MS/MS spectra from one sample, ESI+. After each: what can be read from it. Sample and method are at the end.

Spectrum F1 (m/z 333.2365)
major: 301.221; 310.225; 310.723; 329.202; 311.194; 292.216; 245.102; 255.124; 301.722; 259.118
Unknown. It comes off at 9.0 min.

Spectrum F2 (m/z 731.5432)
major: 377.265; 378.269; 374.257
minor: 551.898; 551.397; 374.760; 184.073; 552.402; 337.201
Composition C42H76NaO8+; not identified further. Confidence 0.99. It comes off at 9.1 min.

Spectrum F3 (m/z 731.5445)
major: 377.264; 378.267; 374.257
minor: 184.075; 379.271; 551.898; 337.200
Composition C42H76NaO8+; not identified further. Confidence 0.99. It comes off at 9.1 min.

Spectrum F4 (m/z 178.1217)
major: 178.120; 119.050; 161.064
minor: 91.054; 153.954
Composition C11H16NO+; not identified further. Confidence 0.93. It comes off at 9.7 min.
Fragment ions: 178.120: precursor | 119.050: C8H7O+ | 91.054: C7H7+

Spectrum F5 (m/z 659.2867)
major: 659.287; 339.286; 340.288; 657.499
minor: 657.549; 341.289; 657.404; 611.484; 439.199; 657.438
Unassigned. It comes off at 10.3 min.

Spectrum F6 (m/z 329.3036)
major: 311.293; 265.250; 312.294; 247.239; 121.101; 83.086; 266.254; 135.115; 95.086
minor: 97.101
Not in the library, but it fragments like Methyl 12-hydroxyoctadecanoate (CCCCCCC(O)CCCCCCCCCCC(=O)OC) offset by +14.0157 = +CH2. 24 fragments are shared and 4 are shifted. So [M+H]+ of C20H40O3. The link is tentative. It comes off at 10.3 min.
Fragment ions: 311.293: C20H39O2+ | 265.250: C18H33O+ | 135.115: C10H15+ | 121.101: C9H13+ | 97.101: C7H13+ | 95.086: C7H11+ | 83.086: C6H11+

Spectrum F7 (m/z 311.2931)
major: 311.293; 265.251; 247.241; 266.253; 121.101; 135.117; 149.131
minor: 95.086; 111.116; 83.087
[M+H]+ of FA 18:1 ethyl ester, C20H38O2; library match, given at the level the spectrum supports. Possibly an in-source product of F6. It comes off at 10.3 min.
Fragment ions: 311.293: precursor | 265.251: C18H33O+ | 247.241: C18H31+ | 149.131: C11H17+ | 135.117: C10H15+ | 121.101: C9H13+ | 111.116: C8H15+ | 95.086: C7H11+ | 83.087: C6H11+

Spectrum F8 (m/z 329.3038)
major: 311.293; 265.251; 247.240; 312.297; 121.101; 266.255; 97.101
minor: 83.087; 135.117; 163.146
Likely formula C20H40O3 ([M+H]+, ion C20H41O3+). Confidence 0.99. It comes off at 10.3 min.
Fragment ions: 311.293: C20H39O2+ | 265.251: C18H33O+ | 247.240: C18H31+ | 135.117: C10H15+ | 121.101: C9H13+ | 97.101: C7H13+ | 83.087: C6H11+
Candidates for C20H40O3 [M+H]+, with the chance of each: ethyl 12-hydroxyoctadecanoate, CCCCCCC(O)CCCCCCCCCCC(=O)OCC: 9% | ethyl 10-hydroxyoctadecanoate, CCCCCCCCC(O)CCCCCCCCC(=O)OCC: 7% | ethyl 9-hydroxyoctadecanoate, CCCCCCCCCC(O)CCCCCCCC(=O)OCC: 6% | something else: 78%

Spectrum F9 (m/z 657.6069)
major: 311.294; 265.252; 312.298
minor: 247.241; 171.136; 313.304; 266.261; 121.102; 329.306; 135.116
Composition C40H81O6+; not identified further. Confidence 0.99. It comes off at 10.3 min.
Fragment ions: 311.294: C20H39O2+ | 265.252: C18H33O+ | 247.241: C18H31+

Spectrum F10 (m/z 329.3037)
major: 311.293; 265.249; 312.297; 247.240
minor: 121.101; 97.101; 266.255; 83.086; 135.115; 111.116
Likely formula C20H40O3 ([M+H]+, ion C20H41O3+). Confidence 0.99. It comes off at 10.3 min.
Fragment ions: 311.293: C20H39O2+ | 247.240: C18H31+ | 121.101: C9H13+ | 111.116: C8H15+ | 97.101: C7H13+ | 83.086: C6H11+
Candidates for C20H40O3 [M+H]+, with the chance of each: ethyl 12-hydroxyoctadecanoate, CCCCCCC(O)CCCCCCCCCCC(=O)OCC: 9% | ethyl 10-hydroxyoctadecanoate, CCCCCCCCC(O)CCCCCCCCC(=O)OCC: 7% | ethyl 9-hydroxyoctadecanoate, CCCCCCCCCC(O)CCCCCCCC(=O)OCC: 6% | something else: 78%

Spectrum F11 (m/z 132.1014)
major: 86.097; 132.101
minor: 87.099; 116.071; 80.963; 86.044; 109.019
Likely formula C6H13NO2 ([M+H]+, ion C6H14NO2+). Confidence 0.98. It comes off at 10.8 min.
Fragment ions: 132.101: precursor | 116.071: C5H10NO2+ | 86.097: C5H12N+
Candidates for C6H13NO2 [M+H]+, with the chance of each: 2-(propylamino)propanoic acid, CCCNC(C)C(=O)O: 7% | Leucine, CC(C)CC(N)C(=O)O: 7% | something else: 86%

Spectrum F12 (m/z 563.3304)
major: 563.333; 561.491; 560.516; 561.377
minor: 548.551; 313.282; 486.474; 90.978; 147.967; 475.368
Unknown. It comes off at 11.6 min.

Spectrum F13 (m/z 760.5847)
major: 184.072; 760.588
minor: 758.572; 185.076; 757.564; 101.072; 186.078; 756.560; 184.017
Lipid: PC 34:1 (C42H82NO8P, [M+H]+). It comes off at 11.9 min.
Fragment ions: 760.588: precursor | 184.072: C5H15NO4P+

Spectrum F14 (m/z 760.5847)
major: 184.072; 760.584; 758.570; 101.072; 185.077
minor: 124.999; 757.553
Fragments are those of a phosphatidylcholine. Mass fits PC 34:1, C42H82NO8P, as [M+H]+. It comes off at 12.0 min.
Fragment ions: 760.584: precursor | 184.072: C5H15NO4P+ | 124.999: C2H6O4P+

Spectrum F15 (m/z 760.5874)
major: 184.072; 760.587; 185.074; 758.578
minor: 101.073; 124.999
Fragments are those of a phosphatidylcholine. Mass fits PC 34:1, C42H82NO8P, as [M+H]+. Only the total of carbons and double bonds is known. It comes off at 12.0 min.
Fragment ions: 760.587: precursor | 184.072: C5H15NO4P+ | 124.999: C2H6O4P+

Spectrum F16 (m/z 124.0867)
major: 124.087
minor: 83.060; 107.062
Composition C6H10N3+; not identified further. Confidence 1.00. It comes off at 12.0 min.
Fragment ions: 124.087: precursor | 83.060: C4H7N2+

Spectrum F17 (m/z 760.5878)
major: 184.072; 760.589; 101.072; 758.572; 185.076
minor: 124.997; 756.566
Lipid: PC 34:1 (C42H82NO8P, [M+H]+). Sum composition; the individual chains are not resolved. It comes off at 12.0 min.
Fragment ions: 760.589: precursor | 184.072: C5H15NO4P+

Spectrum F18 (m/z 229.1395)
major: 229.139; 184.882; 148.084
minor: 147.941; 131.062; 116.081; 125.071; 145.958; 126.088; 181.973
No annotation. It comes off at 12.2 min.

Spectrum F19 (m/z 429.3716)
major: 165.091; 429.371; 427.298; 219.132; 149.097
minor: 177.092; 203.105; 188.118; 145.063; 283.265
Composition C29H49O2+; not identified further. Confidence 0.93. It comes off at 12.9 min.
Fragment ions: 429.371: precursor | 283.265: C18H35O2+ | 203.105: C13H15O2+ | 177.092: C11H13O2+ | 165.091: C10H13O2+ | 149.097: C10H13O+

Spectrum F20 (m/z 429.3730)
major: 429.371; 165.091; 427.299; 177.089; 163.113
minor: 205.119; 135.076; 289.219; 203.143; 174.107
Composition C29H49O2+; not identified further. Confidence 0.94. It comes off at 12.9 min.
Fragment ions: 429.371: precursor | 203.143: C14H19O+ | 177.089: C11H13O2+ | 165.091: C10H13O2+ | 163.113: C11H15O+

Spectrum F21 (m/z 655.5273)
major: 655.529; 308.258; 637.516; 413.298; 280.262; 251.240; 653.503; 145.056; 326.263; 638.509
Likely formula C37H70N2O7 ([M+H]+, ion C37H71N2O7+). Confidence 0.99. It comes off at 13.1 min.
Fragment ions: 655.529: precursor | 637.516: C37H69N2O6+ | 413.298: C22H41N2O5+ | 308.258: C19H34NO2+ | 280.262: C18H34NO+
Candidates for C37H70N2O7 [M+H]+, with the chance of each: CC(C)CCCCCCCCCCCC(=O)OC(CCCCCCCCCCCC(C)C)CC(=O)NCC(=O)NC(CO)C(=O)O: 44% | NAGlySer 15:0/17:0, CCCCCCCCCCCCCCC(=O)OC(CCCCCCCC)CCCCCCCC(=O)NCC(=O)NC(CO)C(=O)O: 16% | CCCC(C)CCCCCCCCCC(CC(=O)NCC(=O)NC(CO)C(=O)O)OC(=O)CCCCCCCCCCCC(C)C: 3% | something else: 37%

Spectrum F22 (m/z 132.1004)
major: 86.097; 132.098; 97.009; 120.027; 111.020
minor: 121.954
Unassigned. It comes off at 13.7 min.

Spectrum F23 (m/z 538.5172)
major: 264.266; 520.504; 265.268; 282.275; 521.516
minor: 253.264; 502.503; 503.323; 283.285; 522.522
Cer 18:1;O2/16:0, C34H67NO3, [M+H]+; ceramide by its class-specific fragments. Double-bond positions are not determined. It comes off at 13.8 min.
Fragment ions: 520.504: C34H66NO2+ | 264.266: C18H34N+

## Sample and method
Species: Mus musculus
Acquired on: maXis
Study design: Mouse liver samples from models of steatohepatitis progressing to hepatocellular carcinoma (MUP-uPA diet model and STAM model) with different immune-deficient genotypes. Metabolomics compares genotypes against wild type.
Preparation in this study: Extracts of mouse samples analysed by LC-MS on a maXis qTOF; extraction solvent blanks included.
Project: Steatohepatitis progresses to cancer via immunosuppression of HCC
